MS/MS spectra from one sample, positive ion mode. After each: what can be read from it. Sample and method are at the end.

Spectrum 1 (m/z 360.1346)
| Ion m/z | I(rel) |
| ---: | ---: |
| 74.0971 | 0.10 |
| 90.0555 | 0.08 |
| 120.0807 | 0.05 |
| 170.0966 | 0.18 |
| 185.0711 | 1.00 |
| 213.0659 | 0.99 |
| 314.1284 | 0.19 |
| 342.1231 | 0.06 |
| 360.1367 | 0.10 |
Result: C21H18N3O3+; most likely C21H17N3O3 as [M+H]+. No structure assigned. Likely class: Carboxylic acids and derivatives. Confidence 1.00. Retention time: 231 s.
Structure candidates for C21H17N3O3 [M+H]+, most likely first: 48% O=C(NC(Cc1ccccc1)C(=O)O)c1cc2c(cn1)[nH]c1ccccc12 | 27% O=C(NC(Cc1ccccc1)C(=O)O)c1nccc2c1[nH]c1ccccc12 | 25% something else
Peaks: 90.0555 = C3H8NO2+ | 120.0807 = C8H10N+ | 170.0966 = C12H12N+ | 185.0711 = C11H9N2O+ | 213.0659 = C12H9N2O2+ | 360.1367 = C21H18N3O3+ precursor

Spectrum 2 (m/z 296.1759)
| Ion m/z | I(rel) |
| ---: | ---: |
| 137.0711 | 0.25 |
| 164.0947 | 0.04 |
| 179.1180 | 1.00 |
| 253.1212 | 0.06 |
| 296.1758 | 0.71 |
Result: C18H22N3O+; most likely C18H21N3O as [M+H]+. No structure assigned. Likely class: Indoles and derivatives. Confidence 0.93. Retention time: 230 s.
Structure candidates for C18H21N3O [M+H]+, most likely first: 20% COc1nc(CC(C)C)cnc1Cc1c[nH]c2ccccc12 | 7% Cc1nc(CC(C)C)c(=O)[nH]c1Cc1c[nH]c2ccccc12 (in silico) | 5% CC(C)C(C)c1ncc(Cc2c[nH]c3ccccc23)[nH]c1=O (in silico) | 68% something else
Peaks: 137.0711 = C7H9N2O+ | 179.1180 = C10H15N2O+ | 296.1758 = C18H22N3O+ precursor

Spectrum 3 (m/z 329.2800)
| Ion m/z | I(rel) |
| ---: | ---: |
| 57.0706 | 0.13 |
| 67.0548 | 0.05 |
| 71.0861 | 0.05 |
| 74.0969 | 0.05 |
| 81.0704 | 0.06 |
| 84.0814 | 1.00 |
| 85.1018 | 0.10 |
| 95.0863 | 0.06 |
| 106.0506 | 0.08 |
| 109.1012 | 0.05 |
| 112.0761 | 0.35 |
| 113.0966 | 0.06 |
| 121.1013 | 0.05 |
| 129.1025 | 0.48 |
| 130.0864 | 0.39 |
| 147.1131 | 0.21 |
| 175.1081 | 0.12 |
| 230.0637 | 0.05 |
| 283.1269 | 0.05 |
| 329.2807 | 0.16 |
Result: C18H37N2O3+; most likely C18H36N2O3 as [M+H]+. No structure assigned. Likely class: Carboxylic acids and derivatives. Confidence 0.83. Retention time: 230 s.
Structure candidates for C18H36N2O3 [M+H]+, most likely first: 28% Lys-C12:0, CCCCCCCCCCCC(=O)NC(CCCCN)C(=O)O | 5% Lauroyl Lysine, CCCCCCCCCCCC(=O)NCCCCC(N)C(=O)O | 67% something else
Peaks: 57.0706 = C4H9+ | 67.0548 = C5H7+ | 71.0861 = C5H11+ | 74.0969 = C4H12N+ | 81.0704 = C6H9+ | 84.0814 = C5H10N+ | 85.1018 = C6H13+ | 95.0863 = C7H11+ | 106.0506 = C3H8NO3+ | 109.1012 = C8H13+ | 112.0761 = C6H10NO+ | 113.0966 = C7H13O+ | 121.1013 = C9H13+ | 129.1025 = C6H13N2O+ | 130.0864 = C6H12NO2+ | 147.1131 = C6H15N2O2+ | 175.1081 = C7H15N2O3+ | 329.2807 = C18H37N2O3+ precursor

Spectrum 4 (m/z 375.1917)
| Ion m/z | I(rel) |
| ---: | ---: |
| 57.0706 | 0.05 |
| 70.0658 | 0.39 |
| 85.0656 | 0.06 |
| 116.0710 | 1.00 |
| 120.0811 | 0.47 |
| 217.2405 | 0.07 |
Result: C20H27N2O5+; most likely C20H26N2O5 as [M+H]+. No structure assigned. Likely class: Carboxylic acids and derivatives. Confidence 1.00. Retention time: 233 s.
Structure candidates for C20H26N2O5 [M+H]+, most likely first: 11% CC(C)CC(=O)C(=O)NC(Cc1ccccc1)C(=O)N1CCCC1C(=O)O (in silico) | 8% CCC(C)C(=O)C(=O)NC(Cc1ccccc1)C(=O)N1CCCC1C(=O)O (in silico) | 81% something else
Peaks: 57.0706 = C4H9+ | 70.0658 = C4H8N+ | 85.0656 = C5H9O+ | 116.0710 = C5H10NO2+ | 120.0811 = C8H10N+

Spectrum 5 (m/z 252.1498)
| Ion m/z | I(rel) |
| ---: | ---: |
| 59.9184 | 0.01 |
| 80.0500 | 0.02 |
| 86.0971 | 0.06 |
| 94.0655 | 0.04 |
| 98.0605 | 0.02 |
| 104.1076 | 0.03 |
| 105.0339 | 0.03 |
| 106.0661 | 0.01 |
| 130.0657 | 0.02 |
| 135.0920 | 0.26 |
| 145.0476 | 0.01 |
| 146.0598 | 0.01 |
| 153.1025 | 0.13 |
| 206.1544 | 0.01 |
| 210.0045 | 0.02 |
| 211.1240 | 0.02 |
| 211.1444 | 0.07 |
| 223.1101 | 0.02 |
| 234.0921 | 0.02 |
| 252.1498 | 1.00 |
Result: Ion formula C16H18N3+; adduct and structure open. Likely class: Indoles and derivatives. Confidence 0.98. Retention time: 238 s.
Peaks: 80.0500 = C5H6N+ | 86.0971 = C5H12N+ | 94.0655 = C6H8N+ | 106.0661 = C7H8N+ | 130.0657 = C9H8N+ | 135.0920 = C8H11N2+ | 211.1240 = C14H15N2+ | 252.1498 = C16H18N3+ precursor

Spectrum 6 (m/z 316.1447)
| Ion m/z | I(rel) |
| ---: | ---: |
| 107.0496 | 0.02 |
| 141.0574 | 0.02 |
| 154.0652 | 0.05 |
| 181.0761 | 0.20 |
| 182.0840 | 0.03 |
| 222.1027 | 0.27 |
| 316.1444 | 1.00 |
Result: C20H18N3O+; most likely C20H17N3O as [M+H]+. No structure assigned. Confidence 0.98. Retention time: 235 s.
Peaks: 107.0496 = C7H7O+ | 154.0652 = C11H8N+ | 181.0761 = C12H9N2+ | 182.0840 = C12H10N2+• | 222.1027 = C14H12N3+ | 316.1444 = C20H18N3O+ precursor

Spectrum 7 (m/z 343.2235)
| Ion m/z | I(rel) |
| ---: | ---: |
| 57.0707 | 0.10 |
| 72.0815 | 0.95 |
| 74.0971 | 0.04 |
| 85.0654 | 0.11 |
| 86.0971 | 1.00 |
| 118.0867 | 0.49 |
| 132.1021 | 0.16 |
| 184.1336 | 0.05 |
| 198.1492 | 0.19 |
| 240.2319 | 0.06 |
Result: C17H31N2O5+; most likely C17H30N2O5 as [M+H]+. No structure assigned. Likely class: Carboxylic acids and derivatives. Confidence 0.99. Retention time: 240 s.
Peaks: 57.0707 = C4H9+ | 72.0815 = C4H10N+ | 74.0971 = C4H12N+ | 85.0654 = C5H9O+ | 86.0971 = C5H12N+ | 118.0867 = C5H12NO2+ | 132.1021 = C6H14NO2+ | 184.1336 = C10H18NO2+ | 198.1492 = C11H20NO2+ | 240.2319 = C15H30NO+

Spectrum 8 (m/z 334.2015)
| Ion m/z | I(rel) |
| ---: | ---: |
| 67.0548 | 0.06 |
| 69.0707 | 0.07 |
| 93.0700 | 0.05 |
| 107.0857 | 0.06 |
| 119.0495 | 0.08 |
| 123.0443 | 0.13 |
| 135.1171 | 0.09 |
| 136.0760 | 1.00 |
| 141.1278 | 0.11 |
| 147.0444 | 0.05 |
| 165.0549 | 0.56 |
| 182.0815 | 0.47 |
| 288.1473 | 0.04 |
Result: C19H28NO4+; most likely C19H27NO4 as [M+H]+. No structure assigned. Likely class: Carboxylic acids and derivatives. Confidence 0.98. Retention time: 242 s.
Peaks: 67.0548 = C5H7+ | 69.0707 = C5H9+ | 93.0700 = C7H9+ | 107.0857 = C8H11+ | 119.0495 = C8H7O+ | 123.0443 = C7H7O2+ | 135.1171 = C10H15+ | 136.0760 = C8H10NO+ | 141.1278 = C9H17O+ | 147.0444 = C9H7O2+ | 165.0549 = C9H9O3+ | 182.0815 = C9H12NO3+

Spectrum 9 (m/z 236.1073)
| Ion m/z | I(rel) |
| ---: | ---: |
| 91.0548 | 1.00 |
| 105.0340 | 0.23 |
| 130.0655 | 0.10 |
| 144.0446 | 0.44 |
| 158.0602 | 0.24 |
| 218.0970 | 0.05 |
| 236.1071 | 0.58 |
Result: C16H14NO+; most likely C16H13NO as [M+H]+. No structure assigned. Confidence 0.99. Retention time: 242 s.
Structure candidates for C16H13NO [M+H]+, most likely first: 19% 1-(1H-indol-3-yl)-2-phenylethanone, O=C(Cc1ccccc1)c1c[nH]c2ccccc12 | 81% something else
Peaks: 91.0548 = C7H7+ | 105.0340 = C7H5O+ | 130.0655 = C9H8N+ | 144.0446 = C9H6NO+ | 158.0602 = C10H8NO+ | 218.0970 = C16H12N+ | 236.1071 = C16H14NO+ precursor

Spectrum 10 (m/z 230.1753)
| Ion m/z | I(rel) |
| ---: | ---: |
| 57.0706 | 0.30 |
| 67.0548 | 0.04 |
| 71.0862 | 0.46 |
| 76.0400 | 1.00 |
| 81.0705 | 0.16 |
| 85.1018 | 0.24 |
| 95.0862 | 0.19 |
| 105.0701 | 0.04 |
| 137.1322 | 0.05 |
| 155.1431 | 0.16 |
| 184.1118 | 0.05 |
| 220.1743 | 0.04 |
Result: C12H23NO3, seen as [M+H]+. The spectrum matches Gly-C10:0, CCCCCCCCCC(=O)NCC(=O)O (MSI level 2). Compound class: Organic acids and derivatives / Carboxylic acids and derivatives. Retention time: 244 s.
Peaks: 57.0706 = C4H9+ from *CCCC | 67.0548 = C5H7+ | 71.0862 = C5H11+ from *CCCCC | 76.0400 = C2H6NO2+ | 81.0705 = C6H9+ | 85.1018 = C6H13+ from *CCCCCC | 95.0862 = C7H11+ | 137.1322 = C10H17+ | 155.1431 = C10H19O+ from *C(=O)CCCCCCCCC

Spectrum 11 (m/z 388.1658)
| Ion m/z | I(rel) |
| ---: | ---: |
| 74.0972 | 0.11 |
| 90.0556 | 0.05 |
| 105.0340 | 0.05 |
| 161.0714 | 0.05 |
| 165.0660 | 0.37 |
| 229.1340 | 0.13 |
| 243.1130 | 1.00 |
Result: Tentative composition C23H22N3O3+. Confidence 0.52. Retention time: 236 s.
Peaks: 74.0972 = C4H12N+ | 90.0556 = C3H8NO2+ | 105.0340 = C7H5O+ | 161.0714 = C9H9N2O+ | 165.0660 = C8H9N2O2+ | 229.1340 = C14H17N2O+ | 243.1130 = C14H15N2O2+

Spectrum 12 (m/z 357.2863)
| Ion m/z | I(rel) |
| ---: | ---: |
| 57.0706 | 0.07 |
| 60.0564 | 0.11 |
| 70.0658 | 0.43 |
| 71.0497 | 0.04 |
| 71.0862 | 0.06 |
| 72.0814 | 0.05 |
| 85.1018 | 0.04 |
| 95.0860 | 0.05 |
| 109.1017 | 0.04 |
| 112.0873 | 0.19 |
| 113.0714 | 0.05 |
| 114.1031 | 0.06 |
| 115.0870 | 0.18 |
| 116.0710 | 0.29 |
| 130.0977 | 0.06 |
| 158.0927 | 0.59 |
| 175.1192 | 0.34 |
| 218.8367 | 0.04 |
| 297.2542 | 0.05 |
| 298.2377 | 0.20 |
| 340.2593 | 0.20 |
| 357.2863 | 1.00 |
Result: C18H36N4O3, seen as [M+H]+. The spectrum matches Arg-C12:0, C(CCCNC(=N)N)(NC(=O)CCCCCCCCCCC)C(=O)O (MSI level 2). The spectrum does not place double bonds or branches. Compound class: Organic acids and derivatives / Carboxylic acids and derivatives. Retention time: 236 s.
Peaks: 57.0706 = C4H9+ | 70.0658 = C4H8N+ | 71.0497 = C4H7O+ | 71.0862 = C5H11+ | 72.0814 = C4H10N+ | 85.1018 = C6H13+ | 95.0860 = C7H11+ | 109.1017 = C8H13+ | 112.0873 = C5H10N3+ | 113.0714 = C5H9N2O+ | 114.1031 = C5H12N3+ | 115.0870 = C5H11N2O+ | 116.0710 = C5H10NO2+ | 130.0977 = C5H12N3O+ | 158.0927 = C6H12N3O2+ | 175.1192 = C6H15N4O2+ | 297.2542 = C17H33N2O2+ | 298.2377 = C17H32NO3+ | 340.2593 = C18H34N3O3+ | 357.2863 = C18H37N4O3+ precursor

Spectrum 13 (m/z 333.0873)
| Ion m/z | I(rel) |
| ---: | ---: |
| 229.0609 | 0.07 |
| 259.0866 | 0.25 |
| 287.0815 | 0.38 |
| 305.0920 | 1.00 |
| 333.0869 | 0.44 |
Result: C19H13N2O4+; most likely C19H12N2O4 as [M+H]+. No structure assigned. Likely class: Harmala alkaloids. Confidence 1.00. Retention time: 235 s.
Structure candidates for C19H12N2O4 [M+H]+, most likely first: 18% O=C(O)c1cc2c([nH]c3ccccc32)c(C(=O)c2ccc(O)cc2)n1 (in silico) | 82% something else
Peaks: 229.0609 = C12H9N2O3+ | 259.0866 = C17H11N2O+ | 287.0815 = C18H11N2O2+ | 305.0920 = C18H13N2O3+ | 333.0869 = C19H13N2O4+ precursor

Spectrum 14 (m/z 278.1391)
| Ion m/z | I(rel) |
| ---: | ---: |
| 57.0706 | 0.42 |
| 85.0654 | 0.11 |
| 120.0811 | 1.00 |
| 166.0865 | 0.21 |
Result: C15H20NO4+; most likely C15H19NO4 as [M+H]+. No structure assigned. Likely class: Carboxylic acids and derivatives. Confidence 0.99. Retention time: 237 s.
Structure candidates for C15H19NO4 [M+H]+, most likely first: 15% CC(C)CC(=O)C(=O)NC(Cc1ccccc1)C(=O)O (in silico) | 3% CCC(C)C(=O)C(=O)NC(Cc1ccccc1)C(=O)O (in silico) | 82% something else
Peaks: 57.0706 = C4H9+ | 85.0654 = C5H9O+ | 120.0811 = C8H10N+ | 166.0865 = C9H12NO2+

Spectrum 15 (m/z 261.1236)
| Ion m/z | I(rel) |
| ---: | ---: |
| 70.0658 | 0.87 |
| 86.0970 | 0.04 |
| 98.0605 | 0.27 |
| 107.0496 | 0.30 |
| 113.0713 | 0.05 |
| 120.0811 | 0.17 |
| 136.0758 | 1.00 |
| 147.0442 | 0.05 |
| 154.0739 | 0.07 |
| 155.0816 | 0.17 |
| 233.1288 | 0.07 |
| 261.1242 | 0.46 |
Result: Putatively cyclo(tyrosyl-prolyl) (C14H16N2O3, [M+H]+): O=C1C(Cc2ccc(O)cc2)N=C(O)C2CCCN12. (Carboxylic acids and derivatives). Retention time: 231 s.
Peaks: 70.0658 = C4H8N+ pyrrolinium (proline/pyrrolidine immonium) | 98.0605 = C5H8NO+ | 107.0496 = C7H7O+ hydroxybenzyl | 113.0713 = C5H9N2O+ | 136.0758 = C8H10NO+ tyrosine immonium | 147.0442 = C9H7O2+ | 155.0816 = C7H11N2O2+ from *C1N=C(O)C2CCCN2C1=O | 233.1288 = C13H17N2O2+ | 261.1242 = C14H17N2O3+ precursor

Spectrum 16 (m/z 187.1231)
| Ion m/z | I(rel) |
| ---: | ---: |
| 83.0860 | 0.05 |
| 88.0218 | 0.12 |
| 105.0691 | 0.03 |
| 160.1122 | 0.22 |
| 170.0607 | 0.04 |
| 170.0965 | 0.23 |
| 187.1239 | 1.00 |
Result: Ion formula C12H15N2+; adduct and structure open. Confidence 0.97. Retention time: 242 s.
Peaks: 83.0860 = C6H11+ | 160.1122 = C11H14N+ | 170.0965 = C12H12N+ | 187.1239 = C12H15N2+ precursor

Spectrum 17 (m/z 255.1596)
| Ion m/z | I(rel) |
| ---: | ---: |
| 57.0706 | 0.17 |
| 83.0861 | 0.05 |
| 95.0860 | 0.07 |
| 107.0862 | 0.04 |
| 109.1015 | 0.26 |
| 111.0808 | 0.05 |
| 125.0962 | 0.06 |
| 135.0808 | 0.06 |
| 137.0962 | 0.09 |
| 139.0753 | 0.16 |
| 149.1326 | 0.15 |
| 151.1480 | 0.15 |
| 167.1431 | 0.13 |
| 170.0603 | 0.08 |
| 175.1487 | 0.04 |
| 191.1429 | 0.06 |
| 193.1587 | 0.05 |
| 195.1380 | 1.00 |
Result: C14H23O4+; most likely C14H22O4 as [M+H]+. No structure assigned. Confidence 0.91. Retention time: 232 s.
Peaks: 57.0706 = C4H9+ | 83.0861 = C6H11+ | 95.0860 = C7H11+ | 107.0862 = C8H11+ | 109.1015 = C8H13+ | 111.0808 = C7H11O+ | 125.0962 = C8H13O+ | 135.0808 = C9H11O+ | 137.0962 = C9H13O+ | 139.0753 = C8H11O2+ | 149.1326 = C11H17+ | 151.1480 = C11H19+ | 167.1431 = C11H19O+ | 175.1487 = C13H19+ | 191.1429 = C13H19O+ | 193.1587 = C13H21O+ | 195.1380 = C12H19O2+

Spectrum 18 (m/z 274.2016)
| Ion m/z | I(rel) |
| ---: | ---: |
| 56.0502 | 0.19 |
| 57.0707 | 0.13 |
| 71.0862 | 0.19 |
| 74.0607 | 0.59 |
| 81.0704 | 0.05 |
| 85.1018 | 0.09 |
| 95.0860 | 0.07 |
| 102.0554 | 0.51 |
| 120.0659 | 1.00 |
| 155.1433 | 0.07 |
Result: C14H28NO4+; most likely C14H27NO4 as [M+H]+. No structure assigned. Likely class: Carboxylic acids and derivatives. Confidence 1.00. Retention time: 237 s.
Structure candidates for C14H27NO4 [M+H]+, most likely first: 11% Thr-C10:0, CCCCCCCCCC(=O)NC(C(=O)O)C(C)O (in silico) | 89% something else
Peaks: 56.0502 = C3H6N+ | 57.0707 = C4H9+ | 71.0862 = C5H11+ | 74.0607 = C3H8NO+ | 81.0704 = C6H9+ | 85.1018 = C6H13+ | 95.0860 = C7H11+ | 102.0554 = C4H8NO2+ | 120.0659 = C4H10NO3+ | 155.1433 = C10H19O+

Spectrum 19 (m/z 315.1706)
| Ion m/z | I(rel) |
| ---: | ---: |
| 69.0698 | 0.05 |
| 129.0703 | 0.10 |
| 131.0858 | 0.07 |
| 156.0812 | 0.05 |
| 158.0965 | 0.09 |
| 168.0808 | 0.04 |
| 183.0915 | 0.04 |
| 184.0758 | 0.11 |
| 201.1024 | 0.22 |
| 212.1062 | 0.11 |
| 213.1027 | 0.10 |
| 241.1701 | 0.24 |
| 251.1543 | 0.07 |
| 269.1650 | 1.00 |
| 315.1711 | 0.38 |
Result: C18H23N2O3+; most likely C18H22N2O3 as [M+H]+. No structure assigned. Likely class: Carboxylic acids and derivatives. Confidence 0.80. Retention time: 241 s.
Peaks: 69.0698 = C5H9+ | 129.0703 = C10H9+ | 131.0858 = C10H11+ | 156.0812 = C11H10N+ | 158.0965 = C11H12N+ | 168.0808 = C12H10N+ | 183.0915 = C12H11N2+ | 184.0758 = C12H10NO+ | 201.1024 = C12H13N2O+ | 213.1027 = C13H13N2O+ | 241.1701 = C16H21N2+ | 251.1543 = C17H19N2+ | 269.1650 = C17H21N2O+ | 315.1711 = C18H23N2O3+ precursor

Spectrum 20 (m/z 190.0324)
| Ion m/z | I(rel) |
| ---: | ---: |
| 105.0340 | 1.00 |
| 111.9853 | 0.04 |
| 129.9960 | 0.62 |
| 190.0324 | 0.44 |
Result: Ion formula C10H8NOS+; adduct and structure open. Likely class: Organooxygen compounds. Confidence 0.99. Retention time: 239 s.
Peaks: 105.0340 = C7H5O+ | 111.9853 = C4H2NOS+ | 190.0324 = C10H8NOS+ precursor

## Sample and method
Sample origin: Bacillus subtilis
Treatment: asulam
Data set: ChemProp2-Xenobiotic Metabolism
Tags: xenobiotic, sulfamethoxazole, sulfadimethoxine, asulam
